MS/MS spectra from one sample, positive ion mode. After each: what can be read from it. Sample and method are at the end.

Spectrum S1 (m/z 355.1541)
85.0283		9 C4H5O2+
91.0541		10 C7H7+
135.0441		32 C8H7O2+
141.0699		22 C11H9+
149.0234		13 C8H5O3+
149.0598		100 C9H9O2+
158.0727		15 C11H10O+•
159.0805		13 C11H11O+
163.0755		9 C10H11O2+
167.0705		11 C9H11O3+
169.0650		20 C12H9O+
173.0963		53 C12H13O+
192.0782		10 C11H12O3+•
201.0911		73 C13H13O2+
205.0861		13 C12H13O3+
205.1227		10 C13H17O2+
233.1178		68 C14H17O3+
314.1153		8
Assignment: Ion formula C21H23O5+; adduct and structure open. RT 653 s.

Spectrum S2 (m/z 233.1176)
91.0542		3
93.0698		10 C7H9+
103.0542		13 C8H7+
121.0648		88 C8H9O+
149.0599		15 C9H9O2+ loss of C5H8O
177.0548		100 C10H9O3+ loss of C4H8
192.0782		45 C11H12O3+•
Assignment: Ion formula C14H17O3+; adduct and structure open. RT 663 s.

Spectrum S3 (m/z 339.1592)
69.0333		4
105.0698		9 C8H9+
133.0647		13 C9H9O+
135.0442		8 C8H7O2+
147.0441		4 C9H7O2+
149.0234		100 C8H5O3+
149.0598		5 C9H9O2+
151.0755		5 C9H11O2+
161.0597		11 C10H9O2+
169.0647		3
173.0970		3
175.0754		3
186.0678		4
189.0911		6 C12H13O2+
201.0916		4 C13H13O2+
281.0823		2
298.0842		18
298.1205		2
Assignment: Ion formula C21H23O4+; adduct and structure open. RT 659 s.

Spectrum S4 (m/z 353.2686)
67.0541		73 C5H7+
79.0541		34 C6H7+
81.0697		100 C6H9+
93.0698		63 C7H9+
95.0854		74 C7H11+
107.0854		53 C8H11+
109.1011		39 C8H13+
119.0854		19 C9H11+
121.1011		44 C9H13+
123.1167		17 C9H15+
131.0856		27 C10H11+
133.1012		19 C10H13+
135.0440		22 C8H7O2+
135.1169		36 C10H15+
145.1013		21 C11H13+
147.1168		19 C11H15+
149.1325		29 C11H17+
261.2218		17 C18H29O+ loss of C3H8O3
Assignment: [M+H]+ of MG 18:3, C21H36O4. RT 651 s.

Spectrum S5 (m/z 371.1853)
133.0648		62 C9H9O+
151.0754		66 C9H11O2+
161.0598		44 C10H9O2+
162.0676		52 C10H10O2+•
163.0754		27 C10H11O2+
165.0912		42 C10H13O2+
167.0704		29 C9H11O3+
178.0626		18 C10H10O3+•
178.0990		33 C11H14O2+•
179.0704		52 C10H11O3+
179.1069		31 C11H15O2+
192.0781		41 C11H12O3+•
193.0861		49 C11H13O3+
283.0970		47 C17H15O4+ loss of C5H12O
287.1283		19 C17H19O4+ loss of C5H8O
299.1281		24 C18H19O4+ loss of C4H8O
315.1229		79 C18H19O5+ loss of C4H8
330.1460		100 C19H22O5+•
Assignment: Ion formula C22H27O5+; adduct and structure open. RT 663 s.

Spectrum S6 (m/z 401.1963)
166.0626		29 C9H10O3+•
167.0705		67 C9H11O3+
173.0964		21 C12H13O+
177.0549		10
180.0785		14 C10H12O3+•
181.0861		100 C10H13O3+
187.0756		17 C12H11O2+
188.0833		15 C12H12O2+•
195.1017		94 C11H15O3+
201.0911		52 C13H13O2+
202.0989		67 C13H14O2+•
203.0703		7 C12H11O3+
204.0784		15 C12H12O3+•
216.1148		27 C14H16O2+•
218.0941		27 C13H14O3+•
219.1019		12 C13H15O3+
233.1177		48 C14H17O3+
247.1332		14 C15H19O3+
Assignment: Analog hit: 3,4-dimethyl-2,5-bis(3,4,5-trimethoxyphenyl)oxolane | COc1cc(C2OC(c3cc(OC)c(OC)c(OC)c3)C(C)C2C)cc(OC)c1OC | [M+H-H2O]+ | delta -14.0157 | -CH2. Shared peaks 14, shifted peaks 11. That gives C23H29O6+. The formula is firmer than the structure. RT 649 s.

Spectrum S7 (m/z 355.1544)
123.0441		86 C7H7O2+
135.0442		22 C8H7O2+
137.0598		28 C8H9O2+
151.0755		100 C9H11O2+
153.0547		28 C8H9O3+
162.0676		28 C10H10O2+•
163.0391		40 C9H7O3+
163.0754		38 C10H11O2+
165.0911		60 C10H13O2+
167.0705		35 C9H11O3+
178.0626		70 C10H10O3+•
178.0990		93 C11H14O2+•
179.0705		36 C10H11O3+
179.1069		32 C11H15O2+
181.0860		33 C10H13O3+
188.0833		45 C12H12O2+•
193.0860		34 C11H13O3+
301.1071		37 C17H17O5+ loss of C4H6
Assignment: Ion formula C21H23O5+; adduct and structure open. RT 661 s.

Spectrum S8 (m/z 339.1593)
69.0333		8 C4H5O+
121.0648		7 C8H9O+
135.0443		11 C8H7O2+
136.0520		10 C8H8O2+•
137.0598		45 C8H9O2+
149.0235		100 C8H5O3+
149.0604		6 C9H9O2+
151.0755		55 C9H11O2+
165.0912		12 C10H13O2+
167.0705		8 C9H11O3+
201.0914		12 C13H13O2+
255.1022		11 C16H15O3+ loss of C5H8O
283.0978		20
293.1187		10
298.1210		30
308.1418		12
324.1359		9
339.1596		6 C21H23O4+ precursor
Assignment: Ion formula C21H23O4+; adduct and structure open. RT 646 s.

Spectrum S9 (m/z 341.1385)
105.0697		14 C8H9+
133.0284		33 C8H5O2+
133.0648		23 C9H9O+
135.0441		25 C8H7O2+
137.0597		28 C8H9O2+
145.0651		3
147.0440		6 C9H7O2+
149.0595		3
151.0389		3
151.0754		9 C9H11O2+
153.0546		10 C8H9O3+
154.1227		3
162.0671		6
163.0754		100 C10H11O2+
165.0548		43 C9H9O3+
177.0549		19 C10H9O3+
177.0912		4
188.0832		4
Assignment: Ion formula C20H21O5+; adduct and structure open. RT 656 s.

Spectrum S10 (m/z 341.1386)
105.0698		13 C8H9+
121.0648		5 C8H9O+
133.0284		34 C8H5O2+
133.0648		21 C9H9O+
135.0441		28 C8H7O2+
137.0598		30 C8H9O2+
147.0441		8 C9H7O2+
149.0595		6 C9H9O2+
151.0390		5 C8H7O3+
151.0754		16 C9H11O2+
153.0546		9 C8H9O3+
162.0673		18 C10H10O2+•
163.0754		100 C10H11O2+
165.0547		42 C9H9O3+
175.0756		5 C11H11O2+
177.0548		18 C10H9O3+
177.0909		10 C11H13O2+
188.0833		15 C12H12O2+•
Assignment: Ion formula C20H21O5+; adduct and structure open. RT 654 s.

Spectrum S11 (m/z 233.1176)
91.0542		7 C7H7+
105.0696		8 C8H9+
117.0697		9 C9H9+
130.0776		17 C10H10+•
133.0646		7 C9H9O+
141.0703		7 C11H9+ loss of C3H8O3
145.1012		14 C11H13+ loss of C3H4O3
158.0726		60 C11H10O+•
159.0804		47 C11H11O+ loss of C3H6O2
173.0962		84 C12H13O+ loss of C2H4O2
175.0755		11 C11H11O2+ loss of C3H6O
177.0547		15 C10H9O3+ loss of C4H8
186.0679		8
187.0755		50 C12H11O2+ loss of C2H6O
201.0910		33 C13H13O2+ loss of CH4O
202.0989		100 C13H14O2+•
203.0704		28 C12H11O3+ loss of C2H6
218.0946		10
Assignment: Ion formula C14H17O3+; adduct and structure open. RT 648 s.

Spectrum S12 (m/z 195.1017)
65.0385		18 C5H5+
68.9425		13
71.9291		15
71.9400		38
79.0540		44 C6H7+
89.0598		13
91.0540		30 C7H7+
95.0489		100 C6H7O+
103.0541		62 C8H7+ loss of C3H8O3
105.0697		54 C8H9+ loss of C3H6O3
107.0490		42 C7H7O+ loss of C4H8O2
111.0439		14 C6H7O2+ loss of C5H8O
121.0283		20 C7H5O2+ loss of C4H10O
121.0647		14 C8H9O+ loss of C3H6O2
135.0803		26 C9H11O+ loss of C2H4O2
139.0390		45 C7H7O3+ loss of C4H8
154.0624		68 C8H10O3+•
165.0549		17 C9H9O3+ loss of C2H6
Assignment: C11H15O3+; most likely C11H14O3 as [M+H]+. No structure assigned. RT 650 s.
Ranked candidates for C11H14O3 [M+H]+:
Methoxyeugenol, C=CCc1cc(OC)c(O)c(OC)c1: 0.24
none of these: 0.76

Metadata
Species: Piper
MS platform: Orbitrap ID-X
Preparation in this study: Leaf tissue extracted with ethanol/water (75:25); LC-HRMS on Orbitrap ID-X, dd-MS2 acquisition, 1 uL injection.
Method: LC-HRMS Orbitrap ID-X, dd-MS2, 1 uL injection
Material: leaf
Extract: ethanol/water 75:25
Title: Piper Plants LC-HRMS Screening
